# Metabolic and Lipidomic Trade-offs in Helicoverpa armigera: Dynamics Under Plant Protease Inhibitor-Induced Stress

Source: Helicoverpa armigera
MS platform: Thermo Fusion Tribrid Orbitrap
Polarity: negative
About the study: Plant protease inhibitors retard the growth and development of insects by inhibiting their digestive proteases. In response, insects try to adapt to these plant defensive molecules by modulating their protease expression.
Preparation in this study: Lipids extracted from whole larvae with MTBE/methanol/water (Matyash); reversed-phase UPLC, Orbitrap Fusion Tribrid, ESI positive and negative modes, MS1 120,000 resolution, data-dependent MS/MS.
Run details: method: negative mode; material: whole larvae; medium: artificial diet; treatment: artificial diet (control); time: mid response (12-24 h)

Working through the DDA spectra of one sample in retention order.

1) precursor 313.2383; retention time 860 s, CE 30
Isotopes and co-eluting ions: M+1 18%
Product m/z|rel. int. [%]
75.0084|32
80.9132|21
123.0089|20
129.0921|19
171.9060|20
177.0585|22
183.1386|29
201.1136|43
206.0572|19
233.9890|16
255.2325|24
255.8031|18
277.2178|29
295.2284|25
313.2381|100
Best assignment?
The ion is C18H33O4-.
Fragment ions: m/z 75.0084 C2H3O3- | m/z 129.0921 C7H13O2- | m/z 183.1386 C11H19O2- | m/z 201.1136 C10H17O4- | m/z 255.2325 C16H31O2- (C2H2O2 lost) | m/z 277.2178 C18H29O2- (2 H2O lost) | m/z 295.2284 C18H31O3- (H2O lost) | m/z 313.2381 C18H33O4- (precursor)

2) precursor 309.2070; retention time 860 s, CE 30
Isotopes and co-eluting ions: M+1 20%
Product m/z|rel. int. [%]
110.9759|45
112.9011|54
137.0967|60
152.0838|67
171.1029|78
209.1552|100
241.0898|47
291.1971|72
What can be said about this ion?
The ion is C18H29O4-.
Fragment ions: m/z 137.0967 C9H13O- | m/z 152.0838 C9H12O2-• | m/z 171.1029 C9H15O3- | m/z 209.1552 C13H21O2- | m/z 291.1971 C18H27O3- (H2O lost)

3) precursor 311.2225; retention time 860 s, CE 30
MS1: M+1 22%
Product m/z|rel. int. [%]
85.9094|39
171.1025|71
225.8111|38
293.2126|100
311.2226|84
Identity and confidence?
The ion is C18H31O4-.
Fragment ions: m/z 171.1025 C9H15O3- | m/z 293.2126 C18H29O3- (H2O lost) | m/z 311.2226 C18H31O4- (precursor)

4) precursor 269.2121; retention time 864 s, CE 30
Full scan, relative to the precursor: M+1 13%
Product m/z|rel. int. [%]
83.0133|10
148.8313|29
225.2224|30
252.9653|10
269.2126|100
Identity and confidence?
The ion is C16H29O3-.
Fragment ions: m/z 83.0133 C4H3O2- | m/z 225.2224 C15H29O- (CO2 lost) | m/z 269.2126 C16H29O3- (precursor)

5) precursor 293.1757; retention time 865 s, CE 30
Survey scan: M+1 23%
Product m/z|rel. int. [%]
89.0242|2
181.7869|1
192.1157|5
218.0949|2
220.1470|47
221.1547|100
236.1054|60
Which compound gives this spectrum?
Precursor ion composition C17H25O4-; no structure assigned.
Fragment ions: m/z 220.1470 C14H20O2-• | m/z 221.1547 C14H21O2- (C3H4O2 lost) | m/z 236.1054 C13H16O4-•

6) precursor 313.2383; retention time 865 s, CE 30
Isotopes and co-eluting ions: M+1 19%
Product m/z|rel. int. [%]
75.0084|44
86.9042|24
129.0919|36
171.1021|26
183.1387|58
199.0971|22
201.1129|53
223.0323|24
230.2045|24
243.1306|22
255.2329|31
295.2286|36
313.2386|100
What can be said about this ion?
The ion is C18H33O4-. Likely class: Fatty Acyls.
Fragment ions: m/z 75.0084 C2H3O3- | m/z 129.0919 C7H13O2- | m/z 171.1021 C9H15O3- | m/z 183.1387 C11H19O2- | m/z 199.0971 C10H15O4- | m/z 201.1129 C10H17O4- | m/z 230.2045 C17H26-• | m/z 255.2329 C16H31O2- (C2H2O2 lost) | m/z 295.2286 C18H31O3- (H2O lost) | m/z 313.2386 C18H33O4- (precursor)

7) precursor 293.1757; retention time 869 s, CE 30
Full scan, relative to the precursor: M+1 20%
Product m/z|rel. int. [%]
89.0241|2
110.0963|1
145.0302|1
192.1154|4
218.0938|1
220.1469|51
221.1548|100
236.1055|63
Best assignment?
Precursor ion composition C17H25O4-; no structure assigned.
Fragment ions: m/z 220.1469 C14H20O2-• | m/z 221.1548 C14H21O2- (C3H4O2 lost) | m/z 236.1055 C13H16O4-•

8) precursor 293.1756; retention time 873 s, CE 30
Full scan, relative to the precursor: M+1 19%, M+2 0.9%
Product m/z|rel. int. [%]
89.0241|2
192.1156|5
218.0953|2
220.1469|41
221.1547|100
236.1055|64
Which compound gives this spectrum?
The ion is best explained as C17H25O4-.
Fragment ions: m/z 220.1469 C14H20O2-• | m/z 221.1547 C14H21O2- (C3H4O2 lost) | m/z 236.1055 C13H16O4-•

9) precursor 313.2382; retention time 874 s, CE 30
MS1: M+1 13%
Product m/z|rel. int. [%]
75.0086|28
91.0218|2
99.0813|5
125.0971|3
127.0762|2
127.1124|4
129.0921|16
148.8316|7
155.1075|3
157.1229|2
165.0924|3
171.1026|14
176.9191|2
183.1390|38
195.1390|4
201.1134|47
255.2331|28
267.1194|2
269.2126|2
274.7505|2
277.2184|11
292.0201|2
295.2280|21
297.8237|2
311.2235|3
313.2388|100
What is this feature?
The ion is C18H33O4-. Likely class: Fatty Acyls.
Fragment ions: m/z 75.0086 C2H3O3- | m/z 99.0813 C6H11O- | m/z 125.0971 C8H13O- | m/z 127.0762 C7H11O2- | m/z 127.1124 C8H15O- | m/z 129.0921 C7H13O2- | m/z 155.1075 C9H15O2- | m/z 157.1229 C9H17O2- | m/z 165.0924 C10H13O2- | m/z 171.1026 C9H15O3- | m/z 183.1390 C11H19O2- | m/z 195.1390 C12H19O2- | m/z 201.1134 C10H17O4- | m/z 255.2331 C16H31O2- (C2H2O2 lost) | m/z 277.2184 C18H29O2- (2 H2O lost) | m/z 295.2280 C18H31O3- (H2O lost) | m/z 313.2388 C18H33O4- (precursor)

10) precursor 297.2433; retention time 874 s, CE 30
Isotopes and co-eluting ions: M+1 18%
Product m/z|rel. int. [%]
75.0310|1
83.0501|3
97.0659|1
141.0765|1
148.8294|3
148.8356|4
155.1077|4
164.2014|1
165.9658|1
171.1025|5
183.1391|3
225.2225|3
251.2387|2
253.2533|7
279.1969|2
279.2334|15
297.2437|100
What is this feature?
The ion is C18H33O3-. Likely class: Fatty Acyls.
Fragment ions: m/z 83.0501 C5H7O- | m/z 97.0659 C6H9O- | m/z 155.1077 C9H15O2- | m/z 171.1025 C9H15O3- | m/z 183.1391 C11H19O2- | m/z 225.2225 C15H29O- (C3H4O2 lost) | m/z 251.2387 C17H31O- (CH2O2 lost) | m/z 253.2533 C17H33O- (CO2 lost) | m/z 279.2334 C18H31O2- (H2O lost) | m/z 297.2437 C18H33O3- (precursor)

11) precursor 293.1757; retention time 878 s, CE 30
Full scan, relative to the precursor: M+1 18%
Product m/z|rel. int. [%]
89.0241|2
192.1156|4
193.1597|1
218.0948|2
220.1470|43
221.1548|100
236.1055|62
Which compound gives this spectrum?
Level 4: C17H25O4-.
Fragment ions: m/z 220.1470 C14H20O2-• | m/z 221.1548 C14H21O2- (C3H4O2 lost) | m/z 236.1055 C13H16O4-•

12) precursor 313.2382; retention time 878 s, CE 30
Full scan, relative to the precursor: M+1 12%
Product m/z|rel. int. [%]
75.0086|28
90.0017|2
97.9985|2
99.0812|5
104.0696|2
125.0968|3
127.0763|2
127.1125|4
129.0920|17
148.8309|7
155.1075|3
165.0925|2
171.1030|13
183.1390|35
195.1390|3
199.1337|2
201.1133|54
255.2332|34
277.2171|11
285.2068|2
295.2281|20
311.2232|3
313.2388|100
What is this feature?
The ion is C18H33O4-. Likely class: Fatty Acyls.
Fragment ions: m/z 75.0086 C2H3O3- | m/z 99.0812 C6H11O- | m/z 125.0968 C8H13O- | m/z 127.0763 C7H11O2- | m/z 127.1125 C8H15O- | m/z 129.0920 C7H13O2- | m/z 155.1075 C9H15O2- | m/z 171.1030 C9H15O3- | m/z 183.1390 C11H19O2- | m/z 195.1390 C12H19O2- | m/z 201.1133 C10H17O4- | m/z 255.2332 C16H31O2- (C2H2O2 lost) | m/z 277.2171 C18H29O2- (2 H2O lost) | m/z 295.2281 C18H31O3- (H2O lost) | m/z 313.2388 C18H33O4- (precursor)

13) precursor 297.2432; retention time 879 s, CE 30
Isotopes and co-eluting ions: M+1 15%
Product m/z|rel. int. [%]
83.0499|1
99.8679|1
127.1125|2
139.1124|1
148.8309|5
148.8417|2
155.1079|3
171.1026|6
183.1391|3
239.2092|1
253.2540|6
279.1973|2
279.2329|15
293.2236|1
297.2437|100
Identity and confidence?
The ion is C18H33O3-. Likely class: Fatty Acyls.
Fragment ions: m/z 83.0499 C5H7O- | m/z 127.1125 C8H15O- | m/z 139.1124 C9H15O- | m/z 155.1079 C9H15O2- | m/z 171.1026 C9H15O3- | m/z 183.1391 C11H19O2- | m/z 253.2540 C17H33O- (CO2 lost) | m/z 279.2329 C18H31O2- (H2O lost) | m/z 297.2437 C18H33O3- (precursor)

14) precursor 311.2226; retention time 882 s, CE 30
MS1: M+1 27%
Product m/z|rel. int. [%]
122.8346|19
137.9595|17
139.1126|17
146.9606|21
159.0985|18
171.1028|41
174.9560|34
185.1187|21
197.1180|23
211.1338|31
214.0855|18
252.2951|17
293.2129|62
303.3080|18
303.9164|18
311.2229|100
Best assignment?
The ion is C18H31O4-. Likely class: Fatty Acyls.
Fragment ions: m/z 139.1126 C9H15O- | m/z 171.1028 C9H15O3- | m/z 185.1187 C10H17O3- | m/z 197.1180 C11H17O3- | m/z 211.1338 C12H19O3- | m/z 293.2129 C18H29O3- (H2O lost) | m/z 311.2229 C18H31O4- (precursor)

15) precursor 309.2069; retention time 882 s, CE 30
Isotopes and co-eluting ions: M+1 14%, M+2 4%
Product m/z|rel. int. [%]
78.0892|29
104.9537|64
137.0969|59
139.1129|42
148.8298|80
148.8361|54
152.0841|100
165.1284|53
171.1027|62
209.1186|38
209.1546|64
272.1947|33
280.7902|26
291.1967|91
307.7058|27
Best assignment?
The ion is C18H29O4-.
Fragment ions: m/z 137.0969 C9H13O- | m/z 139.1129 C9H15O- | m/z 152.0841 C9H12O2-• | m/z 165.1284 C11H17O- | m/z 171.1027 C9H15O3- | m/z 209.1186 C12H17O3- | m/z 209.1546 C13H21O2- | m/z 291.1967 C18H27O3- (H2O lost)

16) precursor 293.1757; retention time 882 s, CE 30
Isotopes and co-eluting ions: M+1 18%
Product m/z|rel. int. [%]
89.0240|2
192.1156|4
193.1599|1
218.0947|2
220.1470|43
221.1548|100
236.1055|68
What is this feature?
The ion is best explained as C17H25O4-.
Fragment ions: m/z 220.1470 C14H20O2-• | m/z 221.1548 C14H21O2- (C3H4O2 lost) | m/z 236.1055 C13H16O4-•

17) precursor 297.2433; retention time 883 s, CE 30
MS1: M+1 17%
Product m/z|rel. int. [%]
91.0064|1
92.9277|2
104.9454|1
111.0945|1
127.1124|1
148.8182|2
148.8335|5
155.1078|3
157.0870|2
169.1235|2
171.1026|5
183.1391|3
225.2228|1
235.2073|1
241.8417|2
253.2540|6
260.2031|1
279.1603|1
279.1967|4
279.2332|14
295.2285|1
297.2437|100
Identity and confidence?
The ion is C18H33O3-. Likely class: Fatty Acyls.
Fragment ions: m/z 127.1124 C8H15O- | m/z 155.1078 C9H15O2- | m/z 157.0870 C8H13O3- | m/z 169.1235 C10H17O2- | m/z 171.1026 C9H15O3- | m/z 183.1391 C11H19O2- | m/z 225.2228 C15H29O- (C3H4O2 lost) | m/z 235.2073 C16H27O- (C2H6O2 lost) | m/z 253.2540 C17H33O- (CO2 lost) | m/z 279.2332 C18H31O2- (H2O lost) | m/z 297.2437 C18H33O3- (precursor)

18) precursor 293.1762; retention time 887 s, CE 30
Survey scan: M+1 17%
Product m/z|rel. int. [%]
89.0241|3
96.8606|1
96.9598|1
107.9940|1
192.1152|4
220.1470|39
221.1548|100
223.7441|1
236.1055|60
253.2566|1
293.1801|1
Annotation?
Precursor ion composition C17H25O4-; no structure assigned.
Fragment ions: m/z 220.1470 C14H20O2-• | m/z 221.1548 C14H21O2- (C3H4O2 lost) | m/z 236.1055 C13H16O4-•
